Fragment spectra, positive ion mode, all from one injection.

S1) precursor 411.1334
tall (over 20%): 411.134 [C17H23N4O6S+ (precursor)], 204.045, 108.044 [C6H6NO+], 224.092 [C11H14NO4+], 124.087 [C6H10N3+], 156.012 [C6H6NO2S+], 288.054 [C11H14NO6S+], 221.032 [C10H7NO5+•]
medium (5 to 20%): 122.061 [C7H8NO+], 186.034, 203.022, 277.056, 208.097 [C11H14NO3+], 240.083 [C12H16O3S+•], 225.094, 249.075, 246.992, 206.040, 121.055, 106.064, 125.089, 205.047, 213.114 [C12H13N4+], 289.059, 239.045 [C5H11N4O5S+], 207.046, 92.048, 134.058
-> Ion C17H23N4O6S+, likely [M+H]+ of C17H22N4O6S; structure open. Confidence 0.91. Observed at 1.7 min.
Possible structures for C17H22N4O6S [M+H]+ (probability): Cc1cc(C)nc(NS(=O)(=O)c2ccc(NC3OCC(O)C(O)C3O)cc2)n1 (in silico) (16%) | Cc1cc(C)nc(NS(=O)(=O)c2ccc(NC3OC(CO)C(O)C3O)cc2)n1 (in silico) (4%) | none of these (80%)

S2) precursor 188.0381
tall (over 20%): 188.038 [C7H10NO3S+ (precursor)], 170.027 [C7H8NO2S+ loss of H2O], 112.022 [C5H6NS+ loss of C2H4O3]
medium (5 to 20%): 152.017 [C7H6NOS+ loss of 2 H2O], 111.014 [C5H5NS+•], 140.017 [C6H6NOS+ loss of CH4O2], 158.028 [C6H8NO2S+ loss of CH2O], 85.010, 157.018, 98.976, 85.065 [C5H9O+]
short (up to 5%): 149.012, 171.028, 139.010, 129.022, 172.024, 163.004, 146.058, 131.004, 113.027, 86.062, 110.975, 116.986, 70.994 [C3H3S+], 167.023
-> Ion C7H10NO3S+, likely [M+H]+ of C7H9NO3S; structure open. Confidence 0.97. Observed at 0.5 min.
Possible structures for C7H9NO3S [M+H]+ (probability): 5-(2-hydroxyethyl)-4-methyl-1,3-thiazole-2-carboxylic acid, Cc1nc(C(=O)O)sc1CCO (18%) | Nc1sc(CCO)cc1C(=O)O (in silico) (3%) | none of these (79%)

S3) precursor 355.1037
tall (over 20%): 163.039 [C9H7O3+]
medium (5 to 20%): 135.044 [C8H7O2+], 145.029 [C9H5O2+], 164.043
short (up to 5%): 117.033 [C8H5O+], 149.012, 131.004, 167.023, 165.044, 136.049, 147.046, 89.041, 146.033
-> Neutral formula C16H18O9 ([M+H]+); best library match Chlorogenic Acid, SMILES O=C(C=Cc1ccc(O)c(O)c1)OC1CC(O)(C(=O)O)CC(O)C1O. Could also be Cryptochlorogenic acid (O=C(C=Cc1ccc(O)c(O)c1)OC1C(O)CC(O)(C(=O)O)CC1O). Observed at 1.9 min.

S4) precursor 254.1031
tall (over 20%): 172.076 [C11H10NO+ loss of CH6O4], 129.070 [C10H9+], 144.081 [C10H10N+], 190.086 [C11H12NO2+ loss of CH2O2 + H2O], 135.081 [C9H11O+], 117.070 [C9H9+], 91.055 [C7H7+], 154.066 [C11H8N+], 146.097 [C10H12N+]
medium (5 to 20%): 145.065 [C10H9O+], 173.061 [C11H9O2+ loss of CH7NO3], 128.062 [C10H8+•], 155.059 [C7H9NO3+•], 74.023 [C2H4NO2+], 145.085, 115.056, 218.082 [C12H12NO3+ loss of 2 H2O], 167.024, 130.073, 208.098 [C11H14NO3+ loss of CH2O2]
short (up to 5%): 131.002, 135.024, 119.050 [C8H7O+], 191.091, 118.074
-> Ion C12H16NO5+, likely [M+H]+ of C12H15NO5; structure open. Confidence 0.99. Observed at 1.0 min.
Possible structures for C12H15NO5 [M+H]+ (probability): 4-amino-2-benzyl-2-hydroxypentanedioic acid, NC(CC(O)(Cc1ccccc1)C(=O)O)C(=O)O (30%) | NC(C(=O)O)C(O)C(Cc1ccccc1)C(=O)O (in silico) (4%) | 3-amino-2-hydroxy-2-(2-phenylethyl)butanedioic acid, NC(C(=O)O)C(O)(CCc1ccccc1)C(=O)O (4%) | none of these (62%)

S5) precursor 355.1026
tall (over 20%): 163.039 [C9H7O3+]
medium (5 to 20%): 145.029 [C9H5O2+], 135.044 [C8H7O2+], 164.042
short (up to 5%): 117.033, 149.012, 167.022, 131.002, 111.043, 146.031, 147.039
-> Neutral formula C16H18O9 ([M+H]+); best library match Chlorogenic Acid, SMILES O=C(C=Cc1ccc(O)c(O)c1)OC1CC(O)(C(=O)O)CC(O)C1O. The isomer Cryptochlorogenic acid (O=C(C=Cc1ccc(O)c(O)c1)OC1C(O)CC(O)(C(=O)O)CC1O) fits about as well. Observed at 1.9 min.

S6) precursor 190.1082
tall (over 20%): 85.065 [C5H9O+], 188.038, 170.027, 84.081 [C5H10N+], 148.096
medium (5 to 20%): 144.103, 102.092 [C5H12NO+ loss of C3H4O3], 98.977, 85.013, 140.017, 112.077 [C6H10NO+ loss of C2H6O3], 162.054, 72.938, 163.008, 134.974, 67.055 [C5H7+], 95.048 [C6H7O+ loss of C2H9NO3], 149.012, 161.013, 128.987, 86.068, 111.014
-> The ion is C8H16NO4+. Confidence 0.99. Observed at 0.5 min.

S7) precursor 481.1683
tall (over 20%): 481.171 [C21H30NaO11+ (precursor)], 437.181 [C20H30NaO9+ loss of CO2]
medium (5 to 20%): 438.185, 275.126 [C14H20NaO4+], 419.170 [C20H28NaO8+ loss of CH2O3]
short (up to 5%): 217.122 [C12H18NaO2+], 249.078 [C13H13O5+]
-> Ion C21H30NaO11+, likely [M+Na]+ of C21H30O11; structure open. Confidence 0.94. Observed at 1.7 min.

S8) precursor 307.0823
tall (over 20%): 177.055 [C10H9O3+], 229.050 [C13H9O4+ loss of C2H6O3], 163.039 [C9H7O3+], 205.050 [C11H9O4+], 111.008 [C5H3O3+], 201.056 [C12H9O3+], 247.060 [C13H11O5+ loss of C2H4O2]
medium (5 to 20%): 243.065 [C14H11O4+ loss of CH2O2 + H2O], 289.072 [C15H13O6+ loss of H2O], 149.060 [C9H9O2+], 161.060 [C10H9O2+], 173.060 [C11H9O2+], 230.055, 179.070 [C10H11O3+], 135.045 [C8H7O2+], 206.054, 178.059, 203.071 [C12H11O3+], 197.061 [C13H9O2+], 225.056 [C14H9O3+ loss of CH6O4], 248.061, 153.055 [C8H9O3+], 165.045, 147.035, 68.998 [C3HO2+], 219.065 [C12H11O4+ loss of C3H4O3], 271.060 [C15H11O5+ loss of 2 H2O], 164.043
-> The ion is C15H15O7+. Confidence 0.98. Observed at 0.5 min.

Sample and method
Source given for the study: food metagenome
Acquired on: maXis
Latitude and longitude as deposited: 33.07 N, 116.59 W
Strain: apple variety Fuji
Material: supernatant from fermenting juice
Method: C18 reverse phase, positive ESI, maXis Impact HD
Time: day 18 of fermentation
Extract: methanol
Data set: GFOP - Food - Plate1-26;28
Keywords: Food, Global FoodOmics, GFOP, Beverage
